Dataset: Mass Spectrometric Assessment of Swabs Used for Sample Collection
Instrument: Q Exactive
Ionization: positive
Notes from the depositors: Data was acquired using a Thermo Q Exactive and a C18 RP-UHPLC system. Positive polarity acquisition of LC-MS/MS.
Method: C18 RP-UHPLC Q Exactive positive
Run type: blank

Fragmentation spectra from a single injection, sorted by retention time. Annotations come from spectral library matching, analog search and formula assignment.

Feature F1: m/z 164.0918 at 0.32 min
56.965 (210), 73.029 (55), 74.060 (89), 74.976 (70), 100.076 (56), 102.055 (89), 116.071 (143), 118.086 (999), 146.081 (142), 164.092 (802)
Likely formula C6H13NO4 ([M+H]+, ion C6H14NO4+). Class: Carboxylic acids and derivatives.
Fragment ions: 164.092 precursor | 146.081 C6H12NO3+ (H2O lost) | 118.086 C5H12NO2+ (CH2O2 lost) | 116.071 C5H10NO2+ (CH4O2 lost) | 102.055 C4H8NO2+ (C2H6O2 lost) | 100.076 C5H10NO+ (CH2O2 + H2O lost) | 74.060 C3H8NO+ (C3H6O3 lost) | 73.029 C3H5O2+ (C3H9NO2 lost)

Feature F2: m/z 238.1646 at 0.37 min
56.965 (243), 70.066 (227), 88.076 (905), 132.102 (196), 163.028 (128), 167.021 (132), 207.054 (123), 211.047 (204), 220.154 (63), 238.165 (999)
Likely formula C10H23NO5 ([M+H]+, ion C10H24NO5+).
Structure candidates for C10H23NO5 [M+H]+, most likely first: OCCNCCOCCOCCOCCO 35% | not listed 65%
Fragment ions: 238.165 precursor | 220.154 C10H22NO4+ (H2O lost) | 132.102 C6H14NO2+ | 88.076 C4H10NO+ | 70.066 C4H8N+

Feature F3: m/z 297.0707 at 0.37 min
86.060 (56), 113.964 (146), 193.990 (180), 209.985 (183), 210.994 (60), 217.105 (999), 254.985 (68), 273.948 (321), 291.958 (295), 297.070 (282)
Likely formula C8H19O8P ([M+Na]+, ion C8H19NaO8P+). Class: Organic phosphoric acids and derivatives. This ion alone may not settle the call.
Fragment ions: 297.070 precursor | 217.105 C8H18NaO5+ (HPO3 lost)

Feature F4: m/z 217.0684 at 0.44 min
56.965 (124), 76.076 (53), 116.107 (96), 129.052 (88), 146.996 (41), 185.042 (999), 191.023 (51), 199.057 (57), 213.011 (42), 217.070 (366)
Likely formula C7H14O6 ([M+Na]+, ion C7H14NaO6+).
Fragment ions: 217.070 precursor | 199.057 C7H12NaO5+ (H2O lost) | 185.042 C6H10NaO5+ (CH4O lost) | 129.052 C4H10NaO3+ (C3H4O3 lost)

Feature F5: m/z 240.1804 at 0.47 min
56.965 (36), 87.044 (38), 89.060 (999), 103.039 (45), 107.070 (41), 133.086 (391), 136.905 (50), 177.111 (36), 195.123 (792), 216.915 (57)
Likely formula C10H22O5 ([M+NH4]+, ion C10H26NO5+). Class: Organooxygen compounds.
Structure candidates for C10H22O5 [M+NH4]+, most likely first: 3,6,9,12-Tetraoxatetradecan-1-ol, CCOCCOCCOCCOCCO 43% | not listed 57%
Fragment ions: 195.123 C8H19O5+ (C2H7N lost) | 107.070 C4H11O3+ | 103.039 C4H7O3+ | 89.060 C4H9O2+

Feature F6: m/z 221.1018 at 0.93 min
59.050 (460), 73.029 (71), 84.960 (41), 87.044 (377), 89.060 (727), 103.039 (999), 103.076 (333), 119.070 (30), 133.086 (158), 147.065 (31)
Likely formula C9H16O6 ([M+H]+, ion C9H17O6+).
Fragment ions: 103.076 C5H11O2+ | 103.039 C4H7O3+ | 89.060 C4H9O2+ | 87.044 C4H7O2+ | 73.029 C3H5O2+ | 59.050 C3H7O+

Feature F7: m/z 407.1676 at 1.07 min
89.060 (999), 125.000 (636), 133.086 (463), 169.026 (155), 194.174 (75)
Likely formula C14H31O11P ([M+H]+, ion C14H32O11P+). Class: Organic phosphoric acids and derivatives.
Structure candidates for C14H31O11P [M+H]+, most likely first: O=P(O)(O)OCCOCCOCCOCCOCCOCCOCCO (in silico) 20% | not listed 80%
Fragment ions: 169.026 C4H10O5P+ | 125.000 C2H6O4P+ | 89.060 C4H9O2+

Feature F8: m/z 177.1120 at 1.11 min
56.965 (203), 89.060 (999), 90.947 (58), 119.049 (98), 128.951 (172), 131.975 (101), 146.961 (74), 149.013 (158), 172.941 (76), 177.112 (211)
The ion is C8H17O4+.
Fragment ions: 89.060 C4H9O2+ (C4H8O2 lost)

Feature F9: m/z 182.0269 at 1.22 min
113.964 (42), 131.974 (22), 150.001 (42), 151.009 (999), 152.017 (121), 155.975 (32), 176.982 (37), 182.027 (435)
The ion is C8H8NO2S+.
Fragment ions: 182.027 precursor | 152.017 C7H6NOS+ (CH2O lost) | 151.009 C7H5NOS+• | 150.001 C7H4NOS+ (CH4O lost) | 113.964 C3NO2S+ (C5H8 lost)

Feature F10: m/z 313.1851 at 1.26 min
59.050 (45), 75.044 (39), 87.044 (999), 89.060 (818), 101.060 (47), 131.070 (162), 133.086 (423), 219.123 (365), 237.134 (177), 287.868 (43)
Likely formula C13H28O8 ([M+H]+, ion C13H29O8+).
Fragment ions: 237.134 C10H21O6+ (C3H8O2 lost) | 219.123 C10H19O5+ (C3H10O3 lost) | 131.070 C6H11O3+ | 101.060 C5H9O2+ | 89.060 C4H9O2+ | 87.044 C4H7O2+ | 59.050 C3H7O+

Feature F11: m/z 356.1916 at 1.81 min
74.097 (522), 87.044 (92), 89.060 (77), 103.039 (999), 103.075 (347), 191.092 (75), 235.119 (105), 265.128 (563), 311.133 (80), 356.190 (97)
The ion is C14H30NO9+. Class: Carboxylic acids and derivatives.
Fragment ions: 356.190 precursor | 311.133 C12H23O9+ (C2H7N lost) | 265.128 C11H21O7+ (C3H9NO2 lost) | 235.119 C10H19O6+ | 191.092 C8H15O5+ | 103.075 C5H11O2+ | 103.039 C4H7O3+ | 89.060 C4H9O2+ | 87.044 C4H7O2+

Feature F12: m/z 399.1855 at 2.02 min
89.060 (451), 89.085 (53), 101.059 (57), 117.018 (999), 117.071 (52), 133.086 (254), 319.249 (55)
Likely formula C16H30O11 ([M+H]+, ion C16H31O11+). Class: Carboxylic acids and derivatives.
Structure candidates for C16H30O11 [M+H]+, most likely first: O=C(O)C(=O)OCCOCCOCCOCCOCCOCCOCCO (in silico) 13% | O=C(OCCOCCOCCO)C(=O)OCCOCCOCCOCCO (in silico) 5% | not listed 82%
Fragment ions: 117.071 C9H9+ | 117.018 C4H5O4+ | 101.059 C5H9O2+ | 89.060 C4H9O2+

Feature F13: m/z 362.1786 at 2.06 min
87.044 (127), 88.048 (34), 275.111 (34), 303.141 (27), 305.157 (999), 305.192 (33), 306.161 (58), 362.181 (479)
Likely formula C14H29NO8 ([M+Na]+, ion C14H29NNaO8+). Class: Carboxylic acids and derivatives. This ion alone may not settle the call.
Fragment ions: 362.181 precursor | 305.157 C12H26NaO7+ (C2H3NO lost) | 87.044 C4H7O2+

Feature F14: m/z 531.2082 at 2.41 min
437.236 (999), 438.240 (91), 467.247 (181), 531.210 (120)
Level 4: C27H35N2O5PS | [M+H]+.
Fragment ions: 531.210 precursor | 467.247 C27H36N2O3P+ (O2S lost)

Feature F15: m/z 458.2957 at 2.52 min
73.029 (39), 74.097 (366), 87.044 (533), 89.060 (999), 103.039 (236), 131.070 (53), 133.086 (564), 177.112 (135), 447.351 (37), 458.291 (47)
The ion is C20H44NO10+. Class: Organooxygen compounds.
Fragment ions: 458.291 precursor | 131.070 C6H11O3+ | 103.039 C4H7O3+ | 89.060 C4H9O2+ | 87.044 C4H7O2+

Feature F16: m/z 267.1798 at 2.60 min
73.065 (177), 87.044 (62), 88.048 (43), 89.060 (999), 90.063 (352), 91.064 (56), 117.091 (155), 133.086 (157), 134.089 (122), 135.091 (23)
Likely formula C12H26O6 ([M+H]+, ion C12H27O6+). Class: Organooxygen compounds.
Structure candidates for C12H26O6 [M+H]+, most likely first: 3,6,9,12,15-Pentaoxaheptadecan-1-ol, CCOCCOCCOCCOCCOCCO 45% | not listed 55%
Fragment ions: 117.091 C6H13O2+ | 89.060 C4H9O2+ | 87.044 C4H7O2+ | 73.065 C4H9O+

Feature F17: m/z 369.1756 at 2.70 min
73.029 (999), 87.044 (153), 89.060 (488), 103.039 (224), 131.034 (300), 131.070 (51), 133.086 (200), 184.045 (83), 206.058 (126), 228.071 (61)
The ion is C15H29O10+. Possibly formed in the source.
Fragment ions: 131.070 C6H11O3+ | 131.034 C5H7O4+ | 103.039 C4H7O3+ | 89.060 C4H9O2+ | 87.044 C4H7O2+ | 73.029 C3H5O2+

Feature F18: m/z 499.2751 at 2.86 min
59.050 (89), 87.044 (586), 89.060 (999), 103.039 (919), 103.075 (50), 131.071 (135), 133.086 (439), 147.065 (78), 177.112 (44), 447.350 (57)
Likely formula C22H42O12 ([M+H]+, ion C22H43O12+).
Structure candidates for C22H42O12 [M+H]+, most likely first: O=C1COCCOCCOCCOCCOCCOCCOCCOCCOCCOCCO1 (in silico) 15% | CC(C)(C)OC(=O)COCCOCCOCCOCCOCCOCCOCCOCC(=O)O 7% | not listed 78%
Fragment ions: 147.065 C6H11O4+ | 131.071 C6H11O3+ | 103.075 C5H11O2+ | 103.039 C4H7O3+ | 89.060 C4H9O2+ | 87.044 C4H7O2+ | 59.050 C3H7O+

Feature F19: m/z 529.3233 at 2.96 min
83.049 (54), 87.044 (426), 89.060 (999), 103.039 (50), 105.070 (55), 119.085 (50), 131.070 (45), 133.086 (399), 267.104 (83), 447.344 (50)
The ion is C24H49O12+.
Structure candidates, most likely first: dodecaethylene glycol, OCCOCCOCCOCCOCCOCCOCCOCCOCCOCCOCCOCCO as [M+H-H2O]+ 25% | C=COCCOCCOCCOCCOCCOCCOCCOCCOCCOCCOCCO as [M+H]+ 23% | CCOCCOCCOCCOCCOCCOCCOCCOCCOCCOCCC(=O)OC as [M+H]+ 9% | 18-Crown-6, C1COCCOCCOCCOCCOCCO1 as [2M+H]+ 4% | C1COCCOCCOCCOCCOCCOCCOCCOCCOCCOCCOCCO1 as [M+H]+ 3% | not listed 36%
Fragment ions: 131.070 C6H11O3+ | 119.085 C9H11+ | 105.070 C8H9+ | 103.039 C4H7O3+ | 89.060 C4H9O2+ | 87.044 C4H7O2+ | 83.049 C5H7O+

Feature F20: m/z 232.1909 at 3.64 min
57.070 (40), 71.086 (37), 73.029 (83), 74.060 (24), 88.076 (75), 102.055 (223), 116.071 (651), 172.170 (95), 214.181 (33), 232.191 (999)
The ion is C12H26NO3+.
Fragment ions: 232.191 precursor | 214.181 C12H24NO2+ (H2O lost) | 172.170 C10H22NO+ (C2H4O2 lost) | 116.071 C5H10NO2+ | 102.055 C4H8NO2+ | 88.076 C4H10NO+ | 73.029 C3H5O2+ | 71.086 C5H11+ | 57.070 C4H9+

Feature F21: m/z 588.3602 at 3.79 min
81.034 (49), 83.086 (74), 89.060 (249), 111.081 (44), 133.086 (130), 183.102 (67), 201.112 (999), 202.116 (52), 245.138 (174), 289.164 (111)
Likely formula C26H50O13 ([M+NH4]+, ion C26H54NO13+). Class: Fatty Acyls.
Structure candidates for C26H50O13 [M+NH4]+, most likely first: O=C(CCCCCCC(=O)OCCOCCOCCOCCOCCO)OCCOCCOCCOCCO (in silico) 19% | not listed 81%
Fragment ions: 289.164 C14H25O6+ | 245.138 C12H21O5+ | 201.112 C10H17O4+ | 183.102 C10H15O3+ | 111.081 C7H11O+ | 89.060 C4H9O2+ | 83.086 C6H11+ | 81.034 C5H5O+

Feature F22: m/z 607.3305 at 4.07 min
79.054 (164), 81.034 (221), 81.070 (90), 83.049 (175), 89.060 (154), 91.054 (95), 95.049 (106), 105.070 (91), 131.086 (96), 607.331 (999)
Likely formula C27H52O13 ([M+Na]+, ion C27H52NaO13+). This ion alone may not settle the call.
Fragment ions: 607.331 precursor | 131.086 C10H11+ | 105.070 C8H9+ | 95.049 C6H7O+ | 91.054 C7H7+ | 89.060 C4H9O2+ | 83.049 C5H7O+ | 81.070 C6H9+ | 81.034 C5H5O+ | 79.054 C6H7+

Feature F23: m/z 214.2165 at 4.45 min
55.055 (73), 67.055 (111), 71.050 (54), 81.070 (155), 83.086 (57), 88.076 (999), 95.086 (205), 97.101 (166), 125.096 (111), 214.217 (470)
The ion is C13H28NO+.
Fragment ions: 214.217 precursor | 97.101 C7H13+ | 95.086 C7H11+ | 88.076 C4H10NO+ | 83.086 C6H11+ | 81.070 C6H9+ | 71.050 C4H7O+ | 67.055 C5H7+ | 55.055 C4H7+

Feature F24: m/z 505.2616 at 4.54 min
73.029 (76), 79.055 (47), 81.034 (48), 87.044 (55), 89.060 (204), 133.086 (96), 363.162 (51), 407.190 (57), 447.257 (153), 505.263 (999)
Likely formula C22H42O11 ([M+Na]+, ion C22H42NaO11+). Class: Carboxylic acids and derivatives. This ion alone may not settle the call.
Fragment ions: 505.263 precursor | 447.257 C20H40NaO9+ (C2H2O2 lost) | 363.162 C14H28NaO9+ | 89.060 C4H9O2+ | 87.044 C4H7O2+ | 81.034 C5H5O+ | 79.055 C6H7+ | 73.029 C3H5O2+

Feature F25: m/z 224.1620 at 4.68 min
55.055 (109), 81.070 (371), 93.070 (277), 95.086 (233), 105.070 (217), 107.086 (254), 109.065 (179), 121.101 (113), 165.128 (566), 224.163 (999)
Likely formula C11H23NO2 ([M+Na]+, ion C11H23NNaO2+). Class: Carboxylic acids and derivatives. This ion alone may not settle the call.
Fragment ions: 224.163 precursor | 165.128 C11H17O+ (H6NNaO lost) | 121.101 C9H13+ | 109.065 C7H9O+ | 107.086 C8H11+ | 105.070 C8H9+ | 95.086 C7H11+ | 93.070 C7H9+ | 81.070 C6H9+ | 55.055 C4H7+

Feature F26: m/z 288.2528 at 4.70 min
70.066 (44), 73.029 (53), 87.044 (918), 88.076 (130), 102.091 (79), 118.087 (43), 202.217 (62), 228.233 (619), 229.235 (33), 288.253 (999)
Likely formula C16H33NO3 ([M+H]+, ion C16H34NO3+).
Structure candidates for C16H33NO3 [M+H]+, most likely first: CCCCCCCCCCN(CCO)CCOC(C)=O (in silico) 20% | not listed 80%
Fragment ions: 288.253 precursor | 228.233 C14H30NO+ (C2H4O2 lost) | 202.217 C12H28NO+ (C4H6O2 lost) | 118.087 C5H12NO2+ | 102.091 C5H12NO+ | 88.076 C4H10NO+ | 87.044 C4H7O2+ | 73.029 C3H5O2+ | 70.066 C4H8N+

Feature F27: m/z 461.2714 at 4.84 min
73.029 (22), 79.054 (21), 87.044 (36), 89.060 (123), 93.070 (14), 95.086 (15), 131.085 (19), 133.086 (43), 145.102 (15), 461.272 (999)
Likely formula C21H42O9 ([M+Na]+, ion C21H42NaO9+). This ion alone may not settle the call.
Fragment ions: 461.272 precursor | 131.085 C10H11+ | 95.086 C7H11+ | 93.070 C7H9+ | 89.060 C4H9O2+ | 87.044 C4H7O2+ | 79.054 C6H7+ | 73.029 C3H5O2+

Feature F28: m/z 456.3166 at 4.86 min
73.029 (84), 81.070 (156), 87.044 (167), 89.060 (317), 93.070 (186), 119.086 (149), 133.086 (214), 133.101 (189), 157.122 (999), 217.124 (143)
Likely formula C21H42O9 ([M+NH4]+, ion C21H46NO9+).
Structure candidates for C21H42O9 [M+NH4]+, most likely first: CCCCCCC(=O)OCCOCCOCCOCCOCCOCCOCCO 11% | not listed 89%
Fragment ions: 157.122 C9H17O2+ | 119.086 C9H11+ | 93.070 C7H9+ | 89.060 C4H9O2+ | 87.044 C4H7O2+ | 81.070 C6H9+ | 73.029 C3H5O2+

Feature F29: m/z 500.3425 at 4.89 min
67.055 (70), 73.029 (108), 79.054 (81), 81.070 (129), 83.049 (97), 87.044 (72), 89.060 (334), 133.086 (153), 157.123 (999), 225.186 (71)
Likely formula C23H46O10 ([M+NH4]+, ion C23H50NO10+).
Structure candidates for C23H46O10 [M+NH4]+, most likely first: CCCCCCC(=O)OCCOCCOCCOCCOCCOCCOCCOCCO 43% | not listed 57%
Fragment ions: 225.186 C14H25O2+ | 157.123 C9H17O2+ | 89.060 C4H9O2+ | 87.044 C4H7O2+ | 83.049 C5H7O+ | 81.070 C6H9+ | 79.054 C6H7+ | 73.029 C3H5O2+ | 67.055 C5H7+

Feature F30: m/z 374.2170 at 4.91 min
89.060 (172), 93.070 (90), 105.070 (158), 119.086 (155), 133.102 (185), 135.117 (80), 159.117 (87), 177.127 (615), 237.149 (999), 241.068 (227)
Likely formula C18H28O7 ([M+NH4]+, ion C18H32NO7+).
Fragment ions: 237.149 C14H21O3+ | 177.127 C12H17O+ | 159.117 C12H15+ | 135.117 C10H15+ | 119.086 C9H11+ | 105.070 C8H9+ | 93.070 C7H9+ | 89.060 C4H9O2+

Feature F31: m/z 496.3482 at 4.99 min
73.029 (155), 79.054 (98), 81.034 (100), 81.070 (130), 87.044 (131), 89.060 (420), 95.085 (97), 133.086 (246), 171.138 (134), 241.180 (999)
Likely formula C24H46O9 ([M+NH4]+, ion C24H50NO9+).
Fragment ions: 241.180 C14H25O3+ | 171.138 C10H19O2+ | 95.085 C7H11+ | 89.060 C4H9O2+ | 87.044 C4H7O2+ | 81.070 C6H9+ | 81.034 C5H5O+ | 79.054 C6H7+ | 73.029 C3H5O2+

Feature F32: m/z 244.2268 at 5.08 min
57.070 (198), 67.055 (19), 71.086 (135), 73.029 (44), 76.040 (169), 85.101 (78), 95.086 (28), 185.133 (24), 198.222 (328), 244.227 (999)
Level 3: C14H29NO2 | [M+H]+ | C(CCCCCCCCCC)CNCC(=O)O or isomer The spectrum does not place double bonds or branches.
Fragment ions: 244.227 precursor | 198.222 C13H28N+ (CH2O2 lost) | 85.101 C6H13+ | 76.040 C2H6NO2+ | 71.086 C5H11+ | 57.070 C4H9+

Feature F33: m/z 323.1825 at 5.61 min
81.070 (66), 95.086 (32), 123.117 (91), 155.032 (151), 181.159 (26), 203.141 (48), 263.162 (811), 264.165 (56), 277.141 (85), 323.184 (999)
Likely formula C16H28O5 ([M+Na]+, ion C16H28NaO5+).
Fragment ions: 323.184 precursor | 277.141 C14H22NaO4+ (C2H6O lost) | 263.162 C14H24NaO3+ (C2H4O2 lost) | 203.141 C12H20NaO+ | 155.032 C5H8NaO4+ | 123.117 C9H15+ | 81.070 C6H9+

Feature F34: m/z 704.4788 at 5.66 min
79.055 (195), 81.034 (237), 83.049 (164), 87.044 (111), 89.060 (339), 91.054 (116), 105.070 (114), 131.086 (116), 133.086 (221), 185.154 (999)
Likely formula C33H66O14 ([M+NH4]+, ion C33H70NO14+).
Structure candidates for C33H66O14 [M+NH4]+, most likely first: CCCCCCCCC(=O)OCCOCCOCCOCCOCCOCCOCCOCCOCCOCCOCCOCCO 43% | not listed 57%
Fragment ions: 185.154 C11H21O2+ | 131.086 C10H11+ | 105.070 C8H9+ | 91.054 C7H7+ | 89.060 C4H9O2+ | 87.044 C4H7O2+ | 83.049 C5H7O+ | 81.034 C5H5O+ | 79.055 C6H7+

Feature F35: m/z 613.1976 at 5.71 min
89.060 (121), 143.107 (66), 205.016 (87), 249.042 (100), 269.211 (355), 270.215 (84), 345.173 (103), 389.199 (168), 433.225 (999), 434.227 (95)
Formula C32H31F3N2O5S ([M+H]+), rings plus double bonds: 17. No structure assigned.
Fragment ions: 205.016 C7H9O5S+ | 143.107 C8H15O2+

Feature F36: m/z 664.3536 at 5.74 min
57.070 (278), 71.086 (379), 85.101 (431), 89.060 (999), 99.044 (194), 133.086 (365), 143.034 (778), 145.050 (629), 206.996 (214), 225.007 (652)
Likely formula C28H54O14S ([M+NH4]+, ion C28H58NO14S+). Class: Fatty Acyls.
Structure candidates for C28H54O14S [M+NH4]+, most likely first: CCCCCCCCCCOCCOCCOCCOCCOCCOCCOCCOC(=O)CC(C(=O)O)S(=O)(=O)O (in silico) 5% | CCCCCCCCCCOCCOCCOCCOCCOCCOCCOCCOC(=O)C(CC(=O)O)S(=O)(=O)O (in silico) 5% | not listed 90%
Fragment ions: 225.007 C6H9O7S+ | 206.996 C6H7O6S+ | 145.050 C6H9O4+ | 143.034 C6H7O4+ | 99.044 C5H7O2+ | 89.060 C4H9O2+ | 85.101 C6H13+ | 71.086 C5H11+ | 57.070 C4H9+

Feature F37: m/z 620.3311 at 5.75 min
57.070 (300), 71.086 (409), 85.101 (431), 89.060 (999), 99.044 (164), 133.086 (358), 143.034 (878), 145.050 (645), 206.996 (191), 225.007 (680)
Likely formula C26H50O13S ([M+NH4]+, ion C26H54NO13S+). Class: Fatty Acyls.
Structure candidates for C26H50O13S [M+NH4]+, most likely first: CCCCCCCCCCOCCOCCOCCOCCOCCOCCOC(=O)C(CC(=O)O)S(=O)(=O)O (in silico) 6% | CCCCCCCCCCOCCOCCOCCOCCOCCOCCOC(=O)CC(C(=O)O)S(=O)(=O)O (in silico) 5% | not listed 89%
Fragment ions: 225.007 C6H9O7S+ | 206.996 C6H7O6S+ | 145.050 C6H9O4+ | 143.034 C6H7O4+ | 99.044 C5H7O2+ | 89.060 C4H9O2+ | 85.101 C6H13+ | 71.086 C5H11+ | 57.070 C4H9+

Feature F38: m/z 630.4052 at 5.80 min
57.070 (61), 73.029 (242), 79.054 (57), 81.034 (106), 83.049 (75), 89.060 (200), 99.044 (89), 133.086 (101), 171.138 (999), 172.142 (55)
Likely formula C29H56O13 ([M+NH4]+, ion C29H60NO13+).
Structure candidates for C29H56O13 [M+NH4]+, most likely first: CCCCCCCC(=O)OCCOCCOCCOCCOCCOCCOCCOCCOCCOCCC(=O)O 42% | CCCCCCCC(=O)OCCOCCOCCOCCOCCOCCOCCOCCOCCOCC(=O)OC 14% | CCCCC(CC)C(=O)OCCOCCOCCOCCOCCOCCOCCOCCOCCOCCC(=O)O 8% | not listed 36%
Fragment ions: 171.138 C10H19O2+ | 99.044 C5H7O2+ | 89.060 C4H9O2+ | 83.049 C5H7O+ | 81.034 C5H5O+ | 79.054 C6H7+ | 73.029 C3H5O2+ | 57.070 C4H9+
